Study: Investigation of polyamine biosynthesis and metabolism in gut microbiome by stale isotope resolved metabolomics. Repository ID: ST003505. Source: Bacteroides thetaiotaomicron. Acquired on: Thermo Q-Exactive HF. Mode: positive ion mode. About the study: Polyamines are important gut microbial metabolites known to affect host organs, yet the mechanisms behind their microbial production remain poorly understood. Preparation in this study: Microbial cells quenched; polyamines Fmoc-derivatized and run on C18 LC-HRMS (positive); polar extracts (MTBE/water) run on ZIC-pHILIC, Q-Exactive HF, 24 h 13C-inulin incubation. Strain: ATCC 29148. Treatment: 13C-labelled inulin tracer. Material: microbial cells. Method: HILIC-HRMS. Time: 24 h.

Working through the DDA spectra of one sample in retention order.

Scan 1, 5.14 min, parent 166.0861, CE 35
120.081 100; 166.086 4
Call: C9H11NO2, seen as [M+H]+. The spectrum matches Phenylalanine, NC(Cc1ccccc1)C(=O)O (MSI level 2). (Carboxylic acids and derivatives)

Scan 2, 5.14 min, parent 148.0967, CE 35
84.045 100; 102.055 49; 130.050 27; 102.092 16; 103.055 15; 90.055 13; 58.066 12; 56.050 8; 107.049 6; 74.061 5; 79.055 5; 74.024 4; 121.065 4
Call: Ion formula C6H14NO3+; adduct and structure open. Likely class: Carboxylic acids and derivatives. Estimated probability 1.00.

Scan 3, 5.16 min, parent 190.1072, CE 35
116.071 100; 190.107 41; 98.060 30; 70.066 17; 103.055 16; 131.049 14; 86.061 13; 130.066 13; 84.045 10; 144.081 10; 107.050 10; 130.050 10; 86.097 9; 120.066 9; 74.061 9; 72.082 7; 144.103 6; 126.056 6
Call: Ion formula C8H16NO4+; adduct and structure open. Likely class: Carboxylic acids and derivatives. Estimated probability 0.99.

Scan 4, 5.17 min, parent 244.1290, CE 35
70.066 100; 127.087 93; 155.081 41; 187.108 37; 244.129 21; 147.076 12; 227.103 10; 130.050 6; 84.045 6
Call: Ion formula C10H18N3O4+; adduct and structure open. Likely class: Polypeptides. Estimated probability 1.00.

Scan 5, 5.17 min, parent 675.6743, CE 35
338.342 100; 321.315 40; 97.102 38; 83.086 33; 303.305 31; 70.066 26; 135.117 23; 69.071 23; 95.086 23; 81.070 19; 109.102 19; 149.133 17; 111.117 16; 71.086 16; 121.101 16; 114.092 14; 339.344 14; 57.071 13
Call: Ion formula C44H87N2O2+; adduct and structure open. Likely class: Fatty Acyls. Estimated probability 0.99.

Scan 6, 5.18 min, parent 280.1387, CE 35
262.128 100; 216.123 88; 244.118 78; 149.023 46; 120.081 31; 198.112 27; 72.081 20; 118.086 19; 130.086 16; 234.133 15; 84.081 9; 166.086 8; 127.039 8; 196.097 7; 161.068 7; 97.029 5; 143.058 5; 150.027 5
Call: Likely formula C11H21NO7 ([M+H]+, ion C11H22NO7+). Likely class: Carboxylic acids and derivatives. Estimated probability 1.00.

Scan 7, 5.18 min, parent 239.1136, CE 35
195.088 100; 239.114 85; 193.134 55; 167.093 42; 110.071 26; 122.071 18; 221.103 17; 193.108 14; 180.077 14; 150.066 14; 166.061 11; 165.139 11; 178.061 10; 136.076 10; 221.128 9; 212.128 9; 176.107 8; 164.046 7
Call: Ion formula C10H15N4O3+; adduct and structure open. Likely class: Carboxylic acids and derivatives. Estimated probability 0.98.

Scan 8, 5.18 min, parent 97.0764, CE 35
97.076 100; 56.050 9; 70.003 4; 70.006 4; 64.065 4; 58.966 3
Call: No annotation.

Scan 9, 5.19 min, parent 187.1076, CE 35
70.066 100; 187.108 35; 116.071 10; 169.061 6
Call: Ion formula C8H15N2O3+; adduct and structure open. Likely class: Carboxylic acids and derivatives. May be an in-source fragment. Estimated probability 1.00.

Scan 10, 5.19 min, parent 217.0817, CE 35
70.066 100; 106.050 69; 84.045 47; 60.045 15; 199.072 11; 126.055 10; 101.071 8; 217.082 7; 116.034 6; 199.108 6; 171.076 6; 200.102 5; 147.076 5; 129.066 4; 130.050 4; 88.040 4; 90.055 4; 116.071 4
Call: Ion formula C8H13N2O5+; adduct and structure open. Likely class: Carboxylic acids and derivatives. Estimated probability 1.00.

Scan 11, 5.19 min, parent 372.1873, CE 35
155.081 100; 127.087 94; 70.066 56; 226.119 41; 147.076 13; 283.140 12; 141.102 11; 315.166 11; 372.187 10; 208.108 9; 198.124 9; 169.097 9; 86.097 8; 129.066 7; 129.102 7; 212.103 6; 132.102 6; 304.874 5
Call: Likely formula C15H25N5O6 ([M+H]+, ion C15H26N5O6+). Likely class: Polypeptides. Estimated probability 0.99.
Possible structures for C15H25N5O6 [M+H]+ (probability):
CC(NC(=O)CNC(=O)C(C)NC(=O)C1CCCN1C(=O)CN)C(=O)O, p=47%
not listed, p=53%

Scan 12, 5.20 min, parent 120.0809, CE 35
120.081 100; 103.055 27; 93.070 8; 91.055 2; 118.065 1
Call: Ion formula C8H10N+; adduct and structure open. May be an in-source fragment. Estimated probability 1.00.

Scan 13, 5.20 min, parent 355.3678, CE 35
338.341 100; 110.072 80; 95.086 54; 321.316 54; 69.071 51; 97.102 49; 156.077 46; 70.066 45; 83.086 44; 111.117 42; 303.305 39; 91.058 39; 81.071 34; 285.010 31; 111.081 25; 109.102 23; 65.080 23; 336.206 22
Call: Ion formula C22H47N2O+; adduct and structure open. Estimated probability 0.94.

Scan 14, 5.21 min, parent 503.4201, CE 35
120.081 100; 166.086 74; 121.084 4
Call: Likely formula C31H51NO3 ([M+NH4]+, ion C31H55N2O3+). Likely class: Carboxylic acids and derivatives. Estimated probability 0.93.

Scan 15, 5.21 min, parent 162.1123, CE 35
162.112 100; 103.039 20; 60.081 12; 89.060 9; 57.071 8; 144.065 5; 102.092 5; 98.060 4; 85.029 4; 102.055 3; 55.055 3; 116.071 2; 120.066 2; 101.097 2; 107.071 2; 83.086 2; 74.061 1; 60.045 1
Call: Ion formula C7H16NO3+; adduct and structure open. Likely class: Organonitrogen compounds. Estimated probability 1.00.

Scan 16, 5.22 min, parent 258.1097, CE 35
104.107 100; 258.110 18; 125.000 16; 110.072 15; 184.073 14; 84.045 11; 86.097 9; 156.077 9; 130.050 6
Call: C8H20NO6P, [M+H]+: Glycero-3-phosphocholine or an isomer (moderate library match). O(CC[N+](C)(C)C)P(=O)([O-])OCC(O)CO

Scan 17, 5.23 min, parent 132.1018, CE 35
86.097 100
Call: Ion formula C6H14NO2+; adduct and structure open. Likely class: Carboxylic acids and derivatives. May be an in-source fragment. Estimated probability 1.00.

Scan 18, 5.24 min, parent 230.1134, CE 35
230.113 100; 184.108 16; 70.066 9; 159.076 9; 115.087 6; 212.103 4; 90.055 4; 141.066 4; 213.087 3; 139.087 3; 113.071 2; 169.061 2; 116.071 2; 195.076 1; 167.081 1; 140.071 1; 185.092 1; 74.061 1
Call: Ion formula C9H16N3O4+; adduct and structure open. Estimated probability 0.99.

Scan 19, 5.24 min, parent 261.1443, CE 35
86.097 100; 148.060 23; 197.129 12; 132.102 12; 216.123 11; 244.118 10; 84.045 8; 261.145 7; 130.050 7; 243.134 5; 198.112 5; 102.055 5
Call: [M+H]+ of C11H20N2O5. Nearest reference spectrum Leu-Glu, CC(C)CC(N)C(=O)NC(CCC(=O)O)C(=O)O; the fit is partial, so an isomer is as likely. Could also be Isoleucylglutamate (CCC(C)C(N)C(=O)NC(CCC(=O)O)C(=O)O).

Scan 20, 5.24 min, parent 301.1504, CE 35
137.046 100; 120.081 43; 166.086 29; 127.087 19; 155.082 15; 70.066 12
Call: Likely formula C12H20N4O5 ([M+H]+, ion C12H21N4O5+). Likely class: Polypeptides. Estimated probability 0.98.
Possible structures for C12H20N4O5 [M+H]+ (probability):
CC(NC(=O)C1CCCN1C(=O)CN)C(=O)NCC(=O)O (in silico), p=15%
not listed, p=85%

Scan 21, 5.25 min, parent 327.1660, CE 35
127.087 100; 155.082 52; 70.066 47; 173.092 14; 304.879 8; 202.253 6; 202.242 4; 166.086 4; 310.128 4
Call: Likely formula C14H22N4O5 ([M+H]+, ion C14H23N4O5+). Likely class: Polypeptides. Estimated probability 0.97.
Possible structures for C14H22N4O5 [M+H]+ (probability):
NCC(=O)N1CCCC1C(=O)N1CCCC1C(=O)NCC(=O)O (in silico), p=15%
not listed, p=85%

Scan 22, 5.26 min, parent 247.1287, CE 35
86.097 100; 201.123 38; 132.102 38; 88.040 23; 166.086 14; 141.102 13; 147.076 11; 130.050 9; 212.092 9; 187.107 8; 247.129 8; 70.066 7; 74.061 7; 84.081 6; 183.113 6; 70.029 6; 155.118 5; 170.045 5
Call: Ion formula C10H19N2O5+; adduct and structure open. Estimated probability 1.00.

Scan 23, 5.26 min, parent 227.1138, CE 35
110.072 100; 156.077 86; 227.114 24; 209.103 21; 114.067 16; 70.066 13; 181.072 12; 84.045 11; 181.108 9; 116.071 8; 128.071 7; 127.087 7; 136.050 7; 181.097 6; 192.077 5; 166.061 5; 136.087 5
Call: Ion formula C9H15N4O3+; adduct and structure open. Likely class: Carboxylic acids and derivatives. Estimated probability 1.00.

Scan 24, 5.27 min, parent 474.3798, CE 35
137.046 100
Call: Not annotated.

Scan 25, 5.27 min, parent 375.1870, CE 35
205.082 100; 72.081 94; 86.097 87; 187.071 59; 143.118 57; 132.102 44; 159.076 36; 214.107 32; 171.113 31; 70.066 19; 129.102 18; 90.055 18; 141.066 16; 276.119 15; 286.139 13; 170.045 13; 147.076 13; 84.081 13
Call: Likely formula C15H26N4O7 ([M+H]+, ion C15H27N4O7+). Estimated probability 0.99.

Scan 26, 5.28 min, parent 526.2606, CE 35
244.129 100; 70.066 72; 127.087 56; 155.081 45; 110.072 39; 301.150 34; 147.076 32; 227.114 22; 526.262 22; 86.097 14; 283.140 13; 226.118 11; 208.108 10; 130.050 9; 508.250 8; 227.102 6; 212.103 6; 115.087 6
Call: Likely formula C22H35N7O8 ([M+H]+, ion C22H36N7O8+). Likely class: Polypeptides. Estimated probability 0.99.

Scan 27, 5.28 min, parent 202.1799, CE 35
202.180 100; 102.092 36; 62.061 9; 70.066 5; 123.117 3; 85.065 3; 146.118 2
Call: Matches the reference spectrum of 4-Hydroxy-1-(2-hydroxyethyl)-2,2,6,6-tetramethylpiperidine. Formula C11H23NO2, ion [M+H]+, structure CC1(C)CC(O)CC(C)(C)N1CCO.

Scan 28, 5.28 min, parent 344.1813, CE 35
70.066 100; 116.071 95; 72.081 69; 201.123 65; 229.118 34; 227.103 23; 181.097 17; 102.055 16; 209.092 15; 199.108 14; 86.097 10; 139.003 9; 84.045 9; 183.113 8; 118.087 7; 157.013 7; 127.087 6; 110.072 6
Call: Likely formula C15H25N3O6 ([M+H]+, ion C15H26N3O6+). Likely class: Carboxylic acids and derivatives. Estimated probability 0.97.
Possible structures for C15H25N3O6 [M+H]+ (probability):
Val-Glu-Pro, CC(C)C(N)C(=O)NC(CCC(=O)O)C(=O)N1CCCC1C(=O)O, p=28%
Glu-Val-Pro, CC(C)C(NC(=O)C(N)CCC(=O)O)C(=O)N1CCCC1C(=O)O, p=11%
not listed, p=61%

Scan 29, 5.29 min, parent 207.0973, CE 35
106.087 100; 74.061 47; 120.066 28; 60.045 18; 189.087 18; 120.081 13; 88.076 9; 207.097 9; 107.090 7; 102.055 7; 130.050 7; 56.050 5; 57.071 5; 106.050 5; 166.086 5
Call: Likely formula C7H14N2O5 ([M+H]+, ion C7H15N2O5+). Likely class: Carboxylic acids and derivatives. Estimated probability 0.96.
Possible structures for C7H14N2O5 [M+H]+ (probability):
Serinylthreonine, CC(O)C(NC(=O)C(N)CO)C(=O)O, p=39%
2-amino-3-[(2S)-2-amino-3-hydroxypropanoyl]oxybutanoic acid, CC(OC(=O)C(N)CO)C(N)C(=O)O, p=4%
not listed, p=57%
